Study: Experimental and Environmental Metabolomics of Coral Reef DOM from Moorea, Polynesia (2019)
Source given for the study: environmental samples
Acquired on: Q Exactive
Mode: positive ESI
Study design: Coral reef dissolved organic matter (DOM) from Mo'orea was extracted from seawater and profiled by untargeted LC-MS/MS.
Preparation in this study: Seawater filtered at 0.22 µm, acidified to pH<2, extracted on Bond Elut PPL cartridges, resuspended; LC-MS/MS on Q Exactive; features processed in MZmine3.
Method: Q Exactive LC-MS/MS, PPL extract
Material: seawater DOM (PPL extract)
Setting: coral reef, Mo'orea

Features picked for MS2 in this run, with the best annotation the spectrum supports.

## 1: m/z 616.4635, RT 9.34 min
81.0700 2
87.0443 3
97.0648 6 = C6H9O+
99.0804 6 = C6H11O+
101.0962 7 = C6H13O+
115.0755 33 = C6H11O2+
117.0911 100 = C6H13O2+
157.1228 2
159.1380 2
175.1332 44 = C9H19O3+
233.1749 20 = C12H25O4+
251.1848 2
291.2166 4 = C15H31O5+
447.3492 2
Assignment: [M+NH4]+ of C30H62O11: PPG (10), CC(O)COC(C)COC(C)COC(C)COC(C)COC(C)COC(C)COC(C)COC(C)COC(C)CO, or an isomer much like it. Class: Organooxygen compounds. Estimated probability 0.95.
Candidates for C30H62O11 [M+NH4]+, with the chance of each: PPG (10), CC(O)COC(C)COC(C)COC(C)COC(C)COC(C)COC(C)COC(C)COC(C)COC(C)CO (0.48); CC(O)COC(C)COC(C)COC(C)COC(C)COCC(C)OCC(C)OCC(C)OCC(C)OCC(C)O (0.10); not listed (0.42)

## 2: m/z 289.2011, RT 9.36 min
79.0544 2
81.0701 5 = C6H9+
91.0543 8 = C7H7+
93.0699 7 = C7H9+
95.0856 7 = C7H11+
99.0441 24 = C5H7O2+
103.0390 12 = C4H7O3+
103.0754 13 = C5H11O2+
109.1012 33 = C8H13+
119.0856 14 = C9H11+
121.1011 6
137.0961 13 = C9H13O+
151.1119 3
155.1066 2
181.1224 8
199.1329 100 = C11H19O3+ (C4H10O2 lost)
213.1486 73 = C12H21O3+ (C3H8O2 lost)
215.1642 2
Assignment: Likely formula C15H28O5 ([M+H]+, ion C15H29O5+). Estimated probability 0.94.

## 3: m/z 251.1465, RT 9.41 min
98.9842 22
139.0576 1
162.0498 2
163.0576 37 = C10H11S+ (C5H12O lost)
164.0654 12 = C10H12S+•
171.1169 8 = C13H15+ (C2H8OS lost)
172.1247 3
174.9920 1
176.0654 3
177.0733 31 = C11H13S+ (C4H10O lost)
179.0889 24 = C11H15S+ (C4H8O lost)
185.1324 6 = C14H17+ (CH6OS lost)
189.0732 6 = C12H13S+ (C3H10O lost)
191.0889 34 = C12H15S+ (C3H8O lost)
199.1480 3 = C15H19+ (H4OS lost)
200.1559 42 = C15H20+•
203.0888 1
204.0968 17 = C13H16S+•
205.1046 44 = C13H17S+ (C2H6O lost)
218.1124 2
233.1358 9 = C15H21S+ (H2O lost)
251.1465 100 = C15H23OS+ (precursor)
Assignment: Best ion formula, uncertain: C15H23OS+. Estimated probability 0.87.

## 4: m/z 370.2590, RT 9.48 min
93.0700 18 = C7H9+
95.0855 16 = C7H11+
96.0808 19
98.9843 17
101.0599 24 = C5H9O2+
105.0337 16 = C7H5O+
107.0856 33 = C8H11+
109.1013 16 = C8H13+
111.0805 18 = C7H11O+
119.0858 16 = C9H11+
121.1013 19
125.0962 90 = C8H13O+
137.0962 47 = C9H13O+
143.1068 45 = C8H15O2+
149.0599 100 = C9H9O2+
149.0963 15 = C10H13O+
187.0968 38 = C9H15O4+
235.1694 35 = C15H23O2+
250.1804 67 = C15H24NO2+
253.1796 17 = C15H25O3+
277.0436 51
334.2358 40
Assignment: Ion formula C20H36NO5+; adduct and structure open. Estimated probability 0.99.

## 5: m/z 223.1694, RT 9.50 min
81.0701 30 = C6H9+
85.0649 30 = C5H9O+
93.0700 21 = C7H9+
95.0492 36 = C6H7O+
95.0856 52 = C7H11+
107.0856 28 = C8H11+
109.0648 18 = C7H9O+
109.1013 47 = C8H13+
119.0856 15 = C9H11+
121.1012 26
123.0805 14 = C8H11O+
145.1013 29 = C11H13+ (C3H10O2 lost)
147.1169 15 = C11H15+ (C3H8O2 lost)
149.0234 25
159.1169 15 = C12H15+ (C2H8O2 lost)
163.1119 34 = C11H15O+ (C3H8O lost)
163.1483 17 = C12H19+ (C2H4O2 lost)
165.1276 22 = C11H17O+ (C3H6O lost)
181.1223 26 = C11H17O2+ (C3H6 lost)
187.1482 34 = C14H19+ (2 H2O lost)
205.1589 51 = C14H21O+ (H2O lost)
223.1691 100 = C14H23O2+ (precursor)
Assignment: Ion formula C14H23O2+; adduct and structure open. Estimated probability 1.00.

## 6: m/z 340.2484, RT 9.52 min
81.0701 5 = C6H9+
93.0700 7 = C7H9+
95.0856 100 = C7H11+
107.0856 7 = C8H11+
109.1013 10 = C8H13+
113.0962 9 = C7H13O+
119.0856 6 = C9H11+
121.1013 11
133.1013 5 = C10H13+
135.0805 7 = C9H11O+
135.1169 8 = C10H15+
140.1071 6
154.1228 9 = C9H16NO+
161.0962 7 = C11H13O+
181.1224 15 = C11H17O2+
186.1490 14 = C10H20NO2+
193.1225 5 = C12H17O2+
209.1173 13 = C12H17O3+
229.1591 10 = C16H21O+
269.1901 5 = C19H25O+ (H9NO3 lost)
287.2008 33 = C19H27O2+ (2 H2O + NH3 lost)
305.2113 75 = C19H29O3+ (H2O + NH3 lost)
Assignment: Ion formula C19H34NO4+; adduct and structure open. Estimated probability 1.00.

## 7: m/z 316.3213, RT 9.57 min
85.1013 3 = C6H13+
88.0758 11
93.0699 1
95.0855 1
102.0915 1
106.0863 25
139.0754 2
249.1488 1
267.1593 1
281.2111 1
298.3098 1
316.3214 100 = C19H42NO2+ (precursor)
Assignment: Ion formula C19H42NO2+; adduct and structure open. Estimated probability 1.00.

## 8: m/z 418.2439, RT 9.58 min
83.0491 11 = C5H7O+
101.0596 37 = C5H9O2+
111.0438 100 = C6H7O2+
129.0543 65 = C6H9O3+
147.0649 20 = C6H11O4+
183.1013 23 = C10H15O3+
201.1117 71 = C10H17O4+
255.1586 3
329.1590 2
401.2164 11 = C20H33O8+ (NH3 lost)
Assignment: Ion formula C20H36NO8+; adduct and structure open. Estimated probability 1.00.

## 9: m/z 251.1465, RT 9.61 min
95.0856 7 = C7H11+
98.9843 11
105.0336 6 = C7H5O+
105.0701 6 = C8H9+
107.0856 6 = C8H11+
119.0856 5 = C9H11+
145.1012 6 = C11H13+
149.0422 39 = C9H9S+
158.1092 12 = C12H14+•
159.1171 5 = C12H15+ (C3H8OS lost)
163.0579 33 = C10H11S+ (C5H12O lost)
163.0755 5
164.0658 5
173.1325 5 = C13H17+ (C2H6OS lost)
177.0735 16 = C11H13S+ (C4H10O lost)
179.0893 14 = C11H15S+ (C4H8O lost)
191.0892 61 = C12H15S+ (C3H8O lost)
200.1561 12 = C15H20+•
204.0970 6 = C13H16S+•
205.1049 17 = C13H17S+ (C2H6O lost)
233.1541 6
251.1459 100 = C15H23OS+ (precursor)
Assignment: Ion formula C15H23OS+; adduct and structure open. Estimated probability 0.91.

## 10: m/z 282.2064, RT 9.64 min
79.0544 2
81.0701 2
91.0543 3
93.0700 2
95.0856 3
96.0808 33 = C6H10N+
98.0965 10 = C6H12N+
109.1012 10 = C8H13+
114.0914 17 = C6H12NO+
119.0856 9 = C9H11+
126.0914 13 = C7H12NO+
137.0961 74 = C9H13O+
152.1071 2
222.1854 2
232.1698 3
233.1538 2
250.1803 100 = C15H24NO2+ (CH4O lost)
282.2060 17 = C16H28NO3+ (precursor)
Assignment: Ion formula C16H28NO3+; adduct and structure open. Estimated probability 0.99.

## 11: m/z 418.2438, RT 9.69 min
83.0493 5 = C5H7O+
101.0598 22 = C5H9O2+
111.0441 53 = C6H7O2+
129.0546 55 = C6H9O3+
147.0652 27 = C6H11O4+
183.1017 27 = C10H15O3+
201.1122 100 = C10H17O4+
255.1592 5 = C14H23O4+
311.1492 3
325.0300 3
329.1596 11
401.2173 28 = C20H33O8+ (NH3 lost)
Assignment: [M+NH4]+ of C20H32O8. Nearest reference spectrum (AA-BD)2 cylic, O=C1CCCCC(=O)OCCCCOC(=O)CCCCC(=O)OCCCCO1; the fit is partial, so an isomer is as likely.

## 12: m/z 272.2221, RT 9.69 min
81.0701 9 = C6H9+
83.0857 4 = C6H11+
85.1013 8 = C6H13+
93.0699 4 = C7H9+
95.0856 15 = C7H11+
97.0649 3
97.1012 6 = C7H13+
107.0857 5 = C8H11+
109.1012 6 = C8H13+
121.1012 12
124.1120 3
135.1168 6 = C10H15+
138.1277 4
152.1435 2
177.1639 16 = C13H21+ (C2H9NO3 lost)
187.1482 6 = C14H19+ (CH11NO3 lost)
194.1905 20 = C13H24N+ (C2H6O3 lost)
195.1746 8 = C13H23O+ (C2H7NO2 lost)
212.2012 4
222.1855 9 = C14H24NO+ (CH6O2 lost)
237.1852 4 = C15H25O2+ (H2O + NH3 lost)
240.1960 100 = C14H26NO2+ (CH4O lost)
Assignment: Ion formula C15H30NO3+; adduct and structure open. Estimated probability 1.00.

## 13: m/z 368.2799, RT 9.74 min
81.0701 17 = C6H9+
85.0649 28 = C5H9O+
91.0543 16 = C7H7+
93.0700 33 = C7H9+
95.0856 38 = C7H11+
96.0808 17 = C6H10N+
107.0856 33 = C8H11+
109.1013 17 = C8H13+
121.1012 16
135.0806 22 = C9H11O+
140.1071 100 = C8H14NO+
149.0598 22 = C9H9O2+
153.0912 40 = C9H13O2+
158.1178 64 = C8H16NO2+
182.1540 29 = C11H20NO+
200.1647 43 = C11H22NO2+
208.1331 19 = C12H18NO2+
214.1803 19 = C12H24NO2+
301.2164 39 = C20H29O2+ (CH9NO2 lost)
318.2430 38 = C20H32NO2+ (CH6O2 lost)
336.2545 19 = C20H34NO3+ (CH4O lost)
350.2854 17
Assignment: Ion formula C21H38NO4+; adduct and structure open. Estimated probability 0.97.

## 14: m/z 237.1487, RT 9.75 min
81.0701 33 = C6H9+
93.0700 27 = C7H9+
95.0856 49 = C7H11+
97.0649 32 = C6H9O+
105.0700 34 = C8H9+
107.0856 71 = C8H11+
109.1013 31 = C8H13+
119.0856 41 = C9H11+
121.1013 61
125.0962 15 = C8H13O+
131.0857 17 = C10H11+
133.1012 23 = C10H13+
135.1169 24 = C10H15+
145.1012 39 = C11H13+ (C3H8O3 lost)
159.1170 48 = C12H15+ (C2H6O3 lost)
161.1326 71 = C12H17+ (C2H4O3 lost)
177.1276 25 = C12H17O+ (C2H4O2 lost)
179.1433 33 = C12H19O+ (C2H2O2 lost)
201.1639 83
205.1225 100 = C13H17O2+ (CH4O lost)
219.1745 48
237.1488 58 = C14H21O3+ (precursor)
Assignment: Ion formula C14H21O3+; adduct and structure open. Estimated probability 1.00.

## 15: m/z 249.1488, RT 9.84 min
81.0701 10 = C6H9+
85.0650 97 = C5H9O+
93.0701 9 = C7H9+
95.0855 10 = C7H11+
107.0855 12 = C8H11+
119.0857 18 = C9H11+
121.1013 24
133.1013 14 = C10H13+
135.0805 28 = C9H11O+
147.1170 12 = C11H15+
149.0599 24 = C9H9O2+
161.1327 10 = C12H17+ (C3H4O3 lost)
173.1327 16 = C13H17+ (C2H4O3 lost)
175.0756 9 = C11H11O2+ (C4H10O lost)
175.1120 24 = C12H15O+ (C3H6O2 lost)
179.0705 37 = C10H11O3+ (C5H10 lost)
189.1276 16 = C13H17O+ (C2H4O2 lost)
189.1641 14
213.1280 10 = C15H17O+ (2 H2O lost)
231.1383 100 = C15H19O2+ (H2O lost)
231.1732 19
249.1490 94 = C15H21O3+ (precursor)
Assignment: Likely formula C15H20O3 ([M+H]+, ion C15H21O3+). Estimated probability 0.88.

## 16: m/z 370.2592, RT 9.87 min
81.0701 22 = C6H9+
85.0649 16 = C5H9O+
93.0701 22 = C7H9+
95.0492 48 = C6H7O+
95.0857 36 = C7H11+
107.0858 34 = C8H11+
109.1013 28 = C8H13+
113.0599 39 = C6H9O2+
119.0855 19 = C9H11+
121.1013 28
125.0962 18 = C8H13O+
133.1011 18 = C10H13+
154.1229 75 = C9H16NO+
163.0758 20 = C10H11O2+
167.1067 26 = C10H15O2+
186.1491 100 = C10H20NO2+
221.1539 35 = C14H21O2+
239.1640 22 = C14H23O3+
278.2195 18
335.2570 18
338.2009 69
352.3000 41
Assignment: Ion formula C20H36NO5+; adduct and structure open. Estimated probability 0.97.

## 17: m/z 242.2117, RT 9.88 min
81.0701 60 = C6H9+
83.0858 41 = C6H11+
93.0699 15 = C7H9+
95.0856 100 = C7H11+
97.1013 69 = C7H13+
107.0857 22 = C8H11+
109.1013 71 = C8H13+
111.1170 16 = C8H15+
119.0857 20 = C9H11+
121.1013 19
123.1170 35 = C9H15+
125.0962 18 = C8H13O+
133.1013 33 = C10H13+
137.0962 11
147.1171 24 = C11H15+ (C3H13NO2 lost)
151.1120 12
161.1330 11 = C12H17+ (C2H11NO2 lost)
165.1638 13 = C12H21+ (C2H7NO2 lost)
189.1640 90 = C14H21+ (2 H2O + NH3 lost)
207.1746 40 = C14H23O+ (H2O + NH3 lost)
225.1849 12 = C14H25O2+ (NH3 lost)
242.2124 27 = C14H28NO2+ (precursor)
Assignment: Ion formula C14H28NO2+; adduct and structure open. Estimated probability 1.00.

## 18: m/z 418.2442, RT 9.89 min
81.0701 2
83.0493 6 = C5H7O+
85.0649 2
93.0698 2
95.0856 3
101.0598 24 = C5H9O2+
107.0856 3
109.1013 3
111.0442 45 = C6H7O2+
129.0547 53 = C6H9O3+
147.0654 30 = C6H11O4+
153.0912 3
154.1229 5 = C9H16NO+
165.0912 3
183.1018 28 = C10H15O3+
201.1124 100 = C10H17O4+
255.1590 6 = C14H23O4+
311.1498 3
329.1600 11 = C16H25O7+ (C4H11NO lost)
401.2175 28 = C20H33O8+ (NH3 lost)
Assignment: Ion formula C20H36NO8+; adduct and structure open. Estimated probability 1.00.

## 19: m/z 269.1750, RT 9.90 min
81.0701 4 = C6H9+
95.0856 9 = C7H11+
107.0856 7 = C8H11+
109.1013 21 = C8H13+
121.1013 5
125.0962 6 = C8H13O+
135.0806 13 = C9H11O+
135.1170 4 = C10H15+
137.0962 11 = C9H13O+
139.0755 12 = C8H11O2+
149.1327 15 = C11H17+
151.1483 12 = C11H19+
167.1433 9 = C11H19O+
175.1484 6 = C13H19+ (C2H6O4 lost)
183.0574 4
191.1432 8 = C13H19O+ (C2H6O3 lost)
193.1589 9 = C13H21O+ (C2H4O3 lost)
195.1382 100 = C12H19O2+ (C3H6O2 lost)
237.1488 6 = C14H21O3+ (CH4O lost)
251.2032 6
252.0970 7
269.1739 12 = C15H25O4+ (precursor)
Assignment: Likely formula C15H24O4 ([M+H]+, ion C15H25O4+). Estimated probability 0.91.

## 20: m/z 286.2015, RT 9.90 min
95.0857 11 = C7H11+
107.0856 3
109.1013 11 = C8H13+
125.0962 3
135.0806 9 = C9H11O+
137.0963 6 = C9H13O+
139.0756 8 = C8H11O2+
141.0911 4
149.1327 8 = C11H17+
151.1483 7 = C11H19+
158.1178 4
159.1018 4 = C8H15O3+
167.1430 5 = C11H19O+
175.1484 4 = C13H19+
191.1434 6 = C13H19O+ (C2H9NO3 lost)
193.1590 8 = C13H21O+ (C2H7NO3 lost)
195.1027 3
195.1382 100 = C12H19O2+ (C3H9NO2 lost)
237.1488 8 = C14H21O3+ (CH7NO lost)
251.2009 8
255.1594 4
269.1752 87 = C15H25O4+ (NH3 lost)
Assignment: Ion formula C15H28NO4+; adduct and structure open. Estimated probability 1.00.
